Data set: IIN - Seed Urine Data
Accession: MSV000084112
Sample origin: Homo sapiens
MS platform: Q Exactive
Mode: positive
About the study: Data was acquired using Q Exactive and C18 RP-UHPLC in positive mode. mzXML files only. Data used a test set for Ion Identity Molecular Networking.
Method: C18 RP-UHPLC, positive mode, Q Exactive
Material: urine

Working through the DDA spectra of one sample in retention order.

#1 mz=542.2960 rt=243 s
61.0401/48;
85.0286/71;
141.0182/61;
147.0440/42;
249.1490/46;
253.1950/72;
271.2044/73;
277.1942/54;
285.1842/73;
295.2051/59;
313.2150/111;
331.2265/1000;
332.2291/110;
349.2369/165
C27H44NO10+; most likely C27H40O10 as [M+NH4]+. No structure assigned.
Peak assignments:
- m/z 349.2369 C21H33O4+
- m/z 331.2265 C21H31O3+
- m/z 313.2150 C21H29O2+
- m/z 295.2051 C21H27O+
- m/z 285.1842 C19H25O2+
- m/z 277.1942 C21H25+
- m/z 271.2044 C19H27O+
- m/z 253.1950 C19H25+
- m/z 249.1490 C15H21O3+
- m/z 147.0440 C9H7O2+
- m/z 141.0182 C6H5O4+
- m/z 85.0286 C4H5O2+
Chance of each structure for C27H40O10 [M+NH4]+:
- CC12CC(=O)C3C(CCC4CC(O)CCC43C)C1CCC2C(=O)COC1OC(C(=O)O)C(O)C(O)C1O: 7%
- CC12CC(=O)C3C(CCC4CC(OC5OC(C(=O)O)C(O)C(O)C5O)CCC43C)C1CCC2C(=O)CO: 6%
- not listed: 87%

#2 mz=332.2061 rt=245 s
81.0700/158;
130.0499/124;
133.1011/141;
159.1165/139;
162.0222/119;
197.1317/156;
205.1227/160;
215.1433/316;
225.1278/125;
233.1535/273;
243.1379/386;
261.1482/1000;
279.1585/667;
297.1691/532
C16H30NO6+; most likely C16H26O6 as [M+NH4]+. No structure assigned.
Peak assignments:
- m/z 297.1691 C16H25O5+
- m/z 279.1585 C16H23O4+
- m/z 261.1482 C16H21O3+
- m/z 243.1379 C16H19O2+
- m/z 233.1535 C15H21O2+
- m/z 215.1433 C15H19O+
- m/z 205.1227 C13H17O2+
- m/z 197.1317 C15H17+
- m/z 159.1165 C12H15+
- m/z 133.1011 C10H13+
- m/z 81.0700 C6H9+

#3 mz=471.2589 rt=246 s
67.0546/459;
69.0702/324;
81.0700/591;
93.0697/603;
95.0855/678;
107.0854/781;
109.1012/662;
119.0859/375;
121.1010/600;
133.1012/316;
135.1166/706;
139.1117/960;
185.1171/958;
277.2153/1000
Composition C24H39O9+; not identified further.
Peak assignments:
- m/z 277.2153 C18H29O2+
- m/z 185.1171 C10H17O3+
- m/z 139.1117 C9H15O+
- m/z 135.1166 C10H15+
- m/z 133.1012 C10H13+
- m/z 121.1010 C9H13+
- m/z 119.0859 C9H11+
- m/z 109.1012 C8H13+
- m/z 107.0854 C8H11+
- m/z 95.0855 C7H11+
- m/z 93.0697 C7H9+
- m/z 81.0700 C6H9+
- m/z 69.0702 C5H9+
- m/z 67.0546 C5H7+

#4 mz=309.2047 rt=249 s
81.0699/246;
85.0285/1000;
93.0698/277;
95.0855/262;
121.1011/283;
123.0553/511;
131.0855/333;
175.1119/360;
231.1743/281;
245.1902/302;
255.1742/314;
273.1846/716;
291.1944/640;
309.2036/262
Composition C18H29O4+; not identified further.
Peak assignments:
- m/z 309.2036 C18H29O4+ (precursor)
- m/z 291.1944 C18H27O3+
- m/z 273.1846 C18H25O2+
- m/z 255.1742 C18H23O+
- m/z 245.1902 C17H25O+
- m/z 231.1743 C16H23O+
- m/z 175.1119 C12H15O+
- m/z 131.0855 C10H11+
- m/z 121.1011 C9H13+
- m/z 95.0855 C7H11+
- m/z 93.0698 C7H9+
- m/z 85.0285 C4H5O2+
- m/z 81.0699 C6H9+

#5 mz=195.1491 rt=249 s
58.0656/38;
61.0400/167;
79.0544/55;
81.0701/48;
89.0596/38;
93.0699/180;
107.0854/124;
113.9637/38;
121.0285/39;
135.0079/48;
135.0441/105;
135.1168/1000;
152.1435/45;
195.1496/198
Composition C11H19N2O+; not identified further.
Peak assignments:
- m/z 195.1496 C11H19N2O+ (precursor)
- m/z 152.1435 C10H18N+
- m/z 135.1168 C10H15+
- m/z 107.0854 C8H11+
- m/z 93.0699 C7H9+
- m/z 81.0701 C6H9+
- m/z 79.0544 C6H7+

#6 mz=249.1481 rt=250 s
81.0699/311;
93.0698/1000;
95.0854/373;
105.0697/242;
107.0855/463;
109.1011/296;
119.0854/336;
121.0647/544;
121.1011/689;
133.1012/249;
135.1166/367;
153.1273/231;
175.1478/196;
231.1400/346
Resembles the [M+H]+ spectrum of 7alpha-Hydroxydehydrocostus lactone (C=C1CCC2(O)C(=C)C(=O)OC2C2C(=C)CCC12, m/z 247.1329); the precursor differs by +H2. Likely C15H20O3, observed as [M+H]+. The link is tentative.
Peak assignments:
- m/z 175.1478 C13H19+
- m/z 135.1166 C10H15+
- m/z 133.1012 C10H13+
- m/z 121.1011 C9H13+
- m/z 121.0647 C8H9O+
- m/z 119.0854 C9H11+
- m/z 109.1011 C8H13+
- m/z 107.0855 C8H11+
- m/z 105.0697 C8H9+
- m/z 95.0854 C7H11+
- m/z 93.0698 C7H9+
- m/z 81.0699 C6H9+

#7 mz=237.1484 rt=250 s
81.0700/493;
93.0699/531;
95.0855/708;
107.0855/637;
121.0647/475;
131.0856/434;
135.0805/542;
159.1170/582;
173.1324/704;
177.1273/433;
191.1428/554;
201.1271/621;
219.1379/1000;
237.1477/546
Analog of 8-[3-oxo-2-[(E)-pent-2-enyl]cyclopenten-1-yl]octanoic acid (CCC=CCC1=C(CCCCCCCC(=O)O)CCC1=O); mass difference -56.0626, -C4H8. Ion C14H21O3+, neutral C14H20O3. Treat the relationship as a lead only.
Peak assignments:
- m/z 237.1477 C14H21O3+ (precursor)
- m/z 219.1379 C14H19O2+
- m/z 201.1271 C14H17O+
- m/z 191.1428 C13H19O+
- m/z 177.1273 C12H17O+
- m/z 173.1324 C13H17+
- m/z 159.1170 C12H15+
- m/z 135.0805 C9H11O+
- m/z 131.0856 C10H11+
- m/z 121.0647 C8H9O+
- m/z 107.0855 C8H11+
- m/z 95.0855 C7H11+
- m/z 93.0699 C7H9+
- m/z 81.0700 C6H9+

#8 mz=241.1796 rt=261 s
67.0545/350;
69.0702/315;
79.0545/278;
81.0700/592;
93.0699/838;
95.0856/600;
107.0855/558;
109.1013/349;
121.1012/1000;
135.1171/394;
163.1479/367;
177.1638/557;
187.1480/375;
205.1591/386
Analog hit: 2-(7-hydroxy-6-methyloctyl)-2H-furan-5-one | CC(O)C(C)CCCCCC1C=CC(=O)O1 | [M+H]+ | delta +14.0157 | +CH2. Formula C14H24O3, [M+H]+. The link is tentative.
Peak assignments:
- m/z 205.1591 C14H21O+
- m/z 187.1480 C14H19+
- m/z 177.1638 C13H21+
- m/z 163.1479 C12H19+
- m/z 135.1171 C10H15+
- m/z 121.1012 C9H13+
- m/z 109.1013 C8H13+
- m/z 107.0855 C8H11+
- m/z 95.0856 C7H11+
- m/z 93.0699 C7H9+
- m/z 81.0700 C6H9+
- m/z 79.0545 C6H7+
- m/z 69.0702 C5H9+
- m/z 67.0545 C5H7+
